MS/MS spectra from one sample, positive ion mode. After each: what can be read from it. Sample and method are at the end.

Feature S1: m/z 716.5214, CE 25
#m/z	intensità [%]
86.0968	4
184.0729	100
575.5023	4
Ion C39H75NO8P+, likely [M+H]+ of C39H74NO8P; structure open. Likely class: Glycerophospholipids. RT = 10.0 min.
Annotated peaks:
  184.0729 = C5H15NO4P+

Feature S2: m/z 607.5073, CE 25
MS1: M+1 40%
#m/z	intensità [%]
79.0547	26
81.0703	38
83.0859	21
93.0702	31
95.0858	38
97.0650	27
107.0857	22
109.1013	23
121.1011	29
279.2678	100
Ion formula probably C41H67O3+. RT = 10.0 min.
Annotated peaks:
  79.0547 = C6H7+
  81.0703 = C6H9+
  83.0859 = C6H11+
  93.0702 = C7H9+
  95.0858 = C7H11+
  97.0650 = C6H9O+
  107.0857 = C8H11+
  109.1013 = C8H13+
  121.1011 = C9H13+
  279.2678 = C19H35O+

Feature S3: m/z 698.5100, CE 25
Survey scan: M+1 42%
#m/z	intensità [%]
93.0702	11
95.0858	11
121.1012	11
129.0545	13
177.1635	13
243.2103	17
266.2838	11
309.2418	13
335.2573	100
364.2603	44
Composition C39H73NO7P+; not identified further. Likely class: Glycerophospholipids. RT = 10.1 min.
Annotated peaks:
  93.0702 = C7H9+
  95.0858 = C7H11+
  121.1012 = C9H13+
  129.0545 = C6H9O3+
  177.1635 = C13H21+
  243.2103 = C18H27+
  266.2838 = C18H36N+
  309.2418 = C19H33O3+
  335.2573 = C21H35O3+
  364.2603 = C18H39NO4P+

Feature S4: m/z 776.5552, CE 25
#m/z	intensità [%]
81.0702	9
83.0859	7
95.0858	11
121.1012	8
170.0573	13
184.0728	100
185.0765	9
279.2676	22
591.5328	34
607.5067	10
Precursor ion composition C45H79NO7P+; no structure assigned. RT = 9.9 min.
Annotated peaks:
  81.0702 = C6H9+
  83.0859 = C6H11+
  95.0858 = C7H11+
  121.1012 = C9H13+
  170.0573 = C4H13NO4P+
  184.0728 = C5H15NO4P+
  279.2676 = C19H35O+
  607.5067 = C34H72O6P+

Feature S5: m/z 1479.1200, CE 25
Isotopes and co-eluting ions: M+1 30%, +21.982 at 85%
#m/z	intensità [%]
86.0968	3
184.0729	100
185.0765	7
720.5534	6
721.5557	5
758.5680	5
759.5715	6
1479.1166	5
Unknown. RT = 9.8 min

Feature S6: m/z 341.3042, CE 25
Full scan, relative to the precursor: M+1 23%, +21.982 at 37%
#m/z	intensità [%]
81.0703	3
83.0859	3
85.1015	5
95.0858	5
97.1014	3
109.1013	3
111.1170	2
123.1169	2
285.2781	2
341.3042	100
Composition C21H41O3+; not identified further. May be an in-source fragment. RT = 10.2 min.
Annotated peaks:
  81.0703 = C6H9+
  83.0859 = C6H11+
  85.1015 = C6H13+
  95.0858 = C7H11+
  97.1014 = C7H13+
  109.1013 = C8H13+
  111.1170 = C8H15+
  123.1169 = C9H15+
  285.2781 = C18H37O2+
  341.3042 = C21H41O3+ precursor

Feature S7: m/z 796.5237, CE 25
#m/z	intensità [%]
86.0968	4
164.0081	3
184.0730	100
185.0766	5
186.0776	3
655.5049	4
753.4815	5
Lipid PC 34:2 (C42H80NO8P, [M+K]+); chains and positions are not fixed. This ion alone may not settle the call. RT = 10.1 min.
Annotated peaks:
  86.0968 = C5H12N+
  753.4815 = C40H75KO8P+

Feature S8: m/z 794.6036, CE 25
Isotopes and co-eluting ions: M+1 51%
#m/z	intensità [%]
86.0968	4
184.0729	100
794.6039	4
Ion C46H85NO7P+, likely [M+H]+ of C46H84NO7P; structure open. Likely class: Glycerophospholipids. RT = 10.2 min.
Annotated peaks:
  184.0729 = C5H15NO4P+
  794.6039 = C46H85NO7P+ precursor

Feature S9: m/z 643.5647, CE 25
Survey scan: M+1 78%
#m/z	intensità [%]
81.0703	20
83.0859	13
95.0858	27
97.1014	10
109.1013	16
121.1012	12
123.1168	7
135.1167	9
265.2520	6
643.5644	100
Ion C42H75O4+, likely [M+H-H2O]+ of C42H76O5; structure open. Likely class: Glycerolipids. RT = 10.1 min.
Annotated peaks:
  81.0703 = C6H9+
  83.0859 = C6H11+
  95.0858 = C7H11+
  97.1014 = C7H13+
  109.1013 = C8H13+
  121.1012 = C9H13+
  123.1168 = C9H15+
  135.1167 = C10H15+
  265.2520 = C18H33O+
  643.5644 = C42H75O4+ precursor

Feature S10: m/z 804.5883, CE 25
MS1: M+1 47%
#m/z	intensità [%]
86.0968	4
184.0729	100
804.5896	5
Ion C47H83NO7P+, likely [M+H]+ of C47H82NO7P; structure open. Likely class: Glycerophospholipids. RT = 10.3 min.
Annotated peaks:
  86.0968 = C5H12N+
  184.0729 = C5H15NO4P+
  804.5896 = C47H83NO7P+ precursor

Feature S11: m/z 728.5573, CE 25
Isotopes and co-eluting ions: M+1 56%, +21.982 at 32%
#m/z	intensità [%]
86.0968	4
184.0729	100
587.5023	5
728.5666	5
Composition C41H79NO7P+; not identified further. Likely class: Glycerophospholipids. RT = 9.8 min.
Annotated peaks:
  184.0729 = C5H15NO4P+
  587.5023 = C38H67O4+
  728.5666 = C41H79NO7P+ precursor

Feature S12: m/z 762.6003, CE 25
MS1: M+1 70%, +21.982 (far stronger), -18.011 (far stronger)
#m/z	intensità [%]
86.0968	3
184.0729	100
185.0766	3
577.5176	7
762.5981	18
Level 3: PC 34:0 | C42H84NO8P | [M+H]+. RT = 10.2 min.
Annotated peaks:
  184.0729 = C5H15NO4P+
  577.5176 = C37H69O4+
  762.5981 = C42H85NO8P+ precursor

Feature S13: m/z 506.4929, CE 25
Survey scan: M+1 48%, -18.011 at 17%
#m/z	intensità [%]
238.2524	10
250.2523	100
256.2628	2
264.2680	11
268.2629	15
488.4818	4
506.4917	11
Ion C33H64NO2+, likely [M+H-H2O]+ of C33H65NO3; structure open. RT = 10.0 min.
Annotated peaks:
  238.2524 = C16H32N+
  250.2523 = C17H32N+
  264.2680 = C18H34N+
  268.2629 = C17H34NO+
  506.4917 = C33H64NO2+ precursor

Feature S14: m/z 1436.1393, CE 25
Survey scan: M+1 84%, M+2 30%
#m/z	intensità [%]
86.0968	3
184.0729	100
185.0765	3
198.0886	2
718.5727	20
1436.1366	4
Lipid PC O-32:1 (C40H80NO7P, [2M+H]+); chains and positions are not fixed. This ion alone may not settle the call. RT = 10.1 min.
Annotated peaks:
  184.0729 = C5H15NO4P+
  1436.1366 = C80H161N2O14P2+ precursor

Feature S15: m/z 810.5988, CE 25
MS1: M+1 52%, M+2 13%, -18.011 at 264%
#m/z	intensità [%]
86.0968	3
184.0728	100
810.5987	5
Ion C46H85NO8P+, likely [M+H]+ of C46H84NO8P; structure open. RT = 10.0 min.
Annotated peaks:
  184.0728 = C5H15NO4P+
  810.5987 = C46H85NO8P+ precursor

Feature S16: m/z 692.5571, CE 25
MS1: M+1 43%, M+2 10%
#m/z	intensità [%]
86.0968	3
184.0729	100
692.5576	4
Lipid PC O-30:0 (C38H78NO7P, [M+H]+); chains and positions are not fixed. RT = 9.9 min.
Annotated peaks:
  184.0729 = C5H15NO4P+
  692.5576 = C38H79NO7P+ precursor

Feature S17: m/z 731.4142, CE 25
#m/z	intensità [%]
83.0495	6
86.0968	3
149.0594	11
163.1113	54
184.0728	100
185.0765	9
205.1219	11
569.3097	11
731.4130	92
No annotation. RT = 9.9 min

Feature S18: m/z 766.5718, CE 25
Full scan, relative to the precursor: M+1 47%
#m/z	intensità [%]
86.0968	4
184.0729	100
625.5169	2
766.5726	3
ether phosphatidylcholine; PC O-36:5; C44H80NO7P; [M+H]+. RT = 9.9 min.
Annotated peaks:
  86.0968 = C5H12N+
  184.0729 = C5H15NO4P+
  766.5726 = C44H81NO7P+ precursor

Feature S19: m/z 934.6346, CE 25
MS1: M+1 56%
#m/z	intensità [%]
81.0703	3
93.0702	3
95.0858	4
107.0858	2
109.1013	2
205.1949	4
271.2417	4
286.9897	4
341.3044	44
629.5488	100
No confident match or formula. RT = 10.2 min

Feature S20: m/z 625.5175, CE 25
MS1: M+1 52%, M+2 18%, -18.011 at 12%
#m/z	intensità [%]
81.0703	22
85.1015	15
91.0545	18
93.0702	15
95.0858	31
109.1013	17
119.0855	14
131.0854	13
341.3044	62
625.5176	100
Composition C41H69O4+; not identified further. RT = 10.2 min.
Annotated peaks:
  81.0703 = C6H9+
  85.1015 = C6H13+
  91.0545 = C7H7+
  93.0702 = C7H9+
  95.0858 = C7H11+
  109.1013 = C8H13+
  119.0855 = C9H11+
  131.0854 = C10H11+
  341.3044 = C21H41O3+
  625.5176 = C41H69O4+ precursor

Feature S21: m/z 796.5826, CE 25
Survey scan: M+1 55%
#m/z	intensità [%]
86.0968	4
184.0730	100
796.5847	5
Composition C45H83NO8P+; not identified further. Likely class: Glycerophospholipids. RT = 9.9 min.
Annotated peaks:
  184.0730 = C5H15NO4P+
  796.5847 = C45H83NO8P+ precursor

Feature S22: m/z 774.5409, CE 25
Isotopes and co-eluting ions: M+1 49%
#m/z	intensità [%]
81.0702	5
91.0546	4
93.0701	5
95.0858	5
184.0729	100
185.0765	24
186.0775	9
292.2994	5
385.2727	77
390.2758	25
Composition C45H77NO7P+; not identified further. Likely class: Glycerophospholipids. RT = 10.0 min.
Annotated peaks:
  81.0702 = C6H9+
  91.0546 = C7H7+
  93.0701 = C7H9+
  95.0858 = C7H11+
  184.0729 = C5H15NO4P+
  292.2994 = C20H38N+
  385.2727 = C18H42O6P+
  390.2758 = C24H38O4+•

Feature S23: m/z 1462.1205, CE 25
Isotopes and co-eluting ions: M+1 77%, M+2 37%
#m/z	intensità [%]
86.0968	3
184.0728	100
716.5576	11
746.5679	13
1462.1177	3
No annotation. RT = 9.9 min

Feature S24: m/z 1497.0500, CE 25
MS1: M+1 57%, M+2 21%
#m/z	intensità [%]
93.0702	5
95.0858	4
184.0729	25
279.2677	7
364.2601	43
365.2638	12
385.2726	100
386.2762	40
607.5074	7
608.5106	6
Unknown. RT = 10.0 min

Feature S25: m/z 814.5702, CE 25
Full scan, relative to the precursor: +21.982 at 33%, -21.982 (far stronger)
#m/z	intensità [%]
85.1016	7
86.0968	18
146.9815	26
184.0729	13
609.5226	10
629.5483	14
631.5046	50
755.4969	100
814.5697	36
Lipid PC O-38:6 (C46H82NO7P, [M+Na]+); chains and positions are not fixed. RT = 9.8 min.
Annotated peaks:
  85.1016 = C6H13+
  86.0968 = C5H12N+
  146.9815 = C2H5NaO4P+
  629.5483 = C39H74NaO4+
  755.4969 = C43H73NaO7P+
  814.5697 = C46H82NNaO7P+ precursor

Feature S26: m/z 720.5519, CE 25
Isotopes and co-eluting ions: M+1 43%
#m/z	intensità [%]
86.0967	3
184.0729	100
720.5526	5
Composition C39H79NO8P+; not identified further. Likely class: Glycerophospholipids. RT = 9.9 min.
Annotated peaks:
  184.0729 = C5H15NO4P+
  720.5526 = C39H79NO8P+ precursor

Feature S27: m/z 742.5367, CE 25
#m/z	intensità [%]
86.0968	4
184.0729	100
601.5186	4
Lipid PE 36:3 (C41H76NO8P, [M+H]+); chains and positions are not fixed. RT = 10.2 min.
Annotated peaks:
  184.0729 = C5H15NO4P+

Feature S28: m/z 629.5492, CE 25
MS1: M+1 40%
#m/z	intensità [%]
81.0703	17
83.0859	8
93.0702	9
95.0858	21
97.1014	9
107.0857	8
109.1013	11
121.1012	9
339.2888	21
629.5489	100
Composition C41H73O4+; not identified further. RT = 9.8 min.
Annotated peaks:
  81.0703 = C6H9+
  83.0859 = C6H11+
  93.0702 = C7H9+
  95.0858 = C7H11+
  97.1014 = C7H13+
  107.0857 = C8H11+
  109.1013 = C8H13+
  121.1012 = C9H13+
  339.2888 = C21H39O3+
  629.5489 = C41H73O4+ precursor

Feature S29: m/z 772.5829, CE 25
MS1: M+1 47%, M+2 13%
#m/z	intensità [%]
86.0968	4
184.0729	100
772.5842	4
Ion C43H83NO8P+, likely [M+H]+ of C43H82NO8P; structure open. Likely class: Glycerophospholipids. RT = 10.1 min.
Annotated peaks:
  184.0729 = C5H15NO4P+
  772.5842 = C43H83NO8P+ precursor

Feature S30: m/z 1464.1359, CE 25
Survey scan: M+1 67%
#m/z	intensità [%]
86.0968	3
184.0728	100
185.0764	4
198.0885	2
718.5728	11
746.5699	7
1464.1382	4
Unknown. RT = 10.1 min

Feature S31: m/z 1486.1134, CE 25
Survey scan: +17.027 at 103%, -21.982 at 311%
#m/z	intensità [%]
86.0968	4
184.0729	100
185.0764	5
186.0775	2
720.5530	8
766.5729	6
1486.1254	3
No confident match or formula. RT = 9.9 min

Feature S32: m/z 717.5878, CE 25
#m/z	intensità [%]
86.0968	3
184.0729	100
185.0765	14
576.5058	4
Ion C40H82N2O6P+, likely [M+H]+ of C40H81N2O6P; structure open. Likely class: Sphingolipids. RT = 9.9 min.
Annotated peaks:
  184.0729 = C5H15NO4P+

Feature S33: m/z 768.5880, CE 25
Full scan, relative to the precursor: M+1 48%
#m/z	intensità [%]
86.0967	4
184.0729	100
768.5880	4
Lipid PC O-36:4 (C44H82NO7P, [M+H]+); chains and positions are not fixed. RT = 10.2 min.
Annotated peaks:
  184.0729 = C5H15NO4P+
  768.5880 = C44H83NO7P+ precursor

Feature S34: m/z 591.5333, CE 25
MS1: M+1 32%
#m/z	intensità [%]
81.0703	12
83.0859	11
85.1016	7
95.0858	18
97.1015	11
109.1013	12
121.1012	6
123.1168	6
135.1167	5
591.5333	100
Ion C38H71O4+, likely [M+H-H2O]+ of C38H72O5; structure open. RT = 10.1 min.
Annotated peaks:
  81.0703 = C6H9+
  83.0859 = C6H11+
  85.1016 = C6H13+
  95.0858 = C7H11+
  97.1015 = C7H13+
  109.1013 = C8H13+
  121.1012 = C9H13+
  123.1168 = C9H15+
  135.1167 = C10H15+
  591.5333 = C38H71O4+ precursor

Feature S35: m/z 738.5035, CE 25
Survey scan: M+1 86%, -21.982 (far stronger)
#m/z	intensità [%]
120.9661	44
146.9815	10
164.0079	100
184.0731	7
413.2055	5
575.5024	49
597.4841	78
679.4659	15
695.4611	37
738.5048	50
Composition C39H74NNaO8P+; not identified further. Likely class: Glycerophospholipids. RT = 9.8 min.
Annotated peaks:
  146.9815 = C2H5NaO4P+
  164.0079 = C2H8NNaO4P+
  413.2055 = C19H35NaO6P+
  597.4841 = C37H66NaO4+
  679.4659 = C37H69NaO7P+
  695.4611 = C37H69NaO8P+
  738.5048 = C39H74NNaO8P+ precursor

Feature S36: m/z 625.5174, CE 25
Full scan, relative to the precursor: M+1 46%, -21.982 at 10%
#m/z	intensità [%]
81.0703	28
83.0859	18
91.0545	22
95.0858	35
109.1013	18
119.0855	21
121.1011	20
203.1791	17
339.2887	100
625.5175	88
Ion C41H69O4+, likely [M+H-H2O]+ of C41H70O5; structure open. RT = 9.9 min.
Annotated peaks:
  81.0703 = C6H9+
  83.0859 = C6H11+
  91.0545 = C7H7+
  95.0858 = C7H11+
  109.1013 = C8H13+
  119.0855 = C9H11+
  121.1011 = C9H13+
  203.1791 = C15H23+
  339.2887 = C21H39O3+
  625.5175 = C41H69O4+ precursor

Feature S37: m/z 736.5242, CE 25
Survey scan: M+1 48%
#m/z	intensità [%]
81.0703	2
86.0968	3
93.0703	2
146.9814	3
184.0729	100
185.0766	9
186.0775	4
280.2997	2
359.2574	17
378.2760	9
Ion C42H75NO7P+, likely [M+H]+ of C42H74NO7P; structure open. Likely class: Glycerophospholipids. RT = 10.1 min.
Annotated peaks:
  184.0729 = C5H15NO4P+
  359.2574 = C23H35O3+
  378.2760 = C19H41NO4P+

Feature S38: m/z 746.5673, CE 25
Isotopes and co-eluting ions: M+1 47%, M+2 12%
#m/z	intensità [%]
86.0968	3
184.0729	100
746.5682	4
Ion C41H81NO8P+, likely [M+H]+ of C41H80NO8P; structure open. RT = 10.0 min.
Annotated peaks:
  184.0729 = C5H15NO4P+
  746.5682 = C41H81NO8P+ precursor

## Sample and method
Species: Homo sapiens
Instrument: ABI Sciex 6600 TripleTOF
Sample: material: Cultured cells; strain: PLC/PRF/5 (PLC) hepatocellular carcinoma cell line; genotype: wild type; chromatography: HILIC; ACQUITY UPLC BEH Amide (100 x 2.1mm,1.7um)
Project: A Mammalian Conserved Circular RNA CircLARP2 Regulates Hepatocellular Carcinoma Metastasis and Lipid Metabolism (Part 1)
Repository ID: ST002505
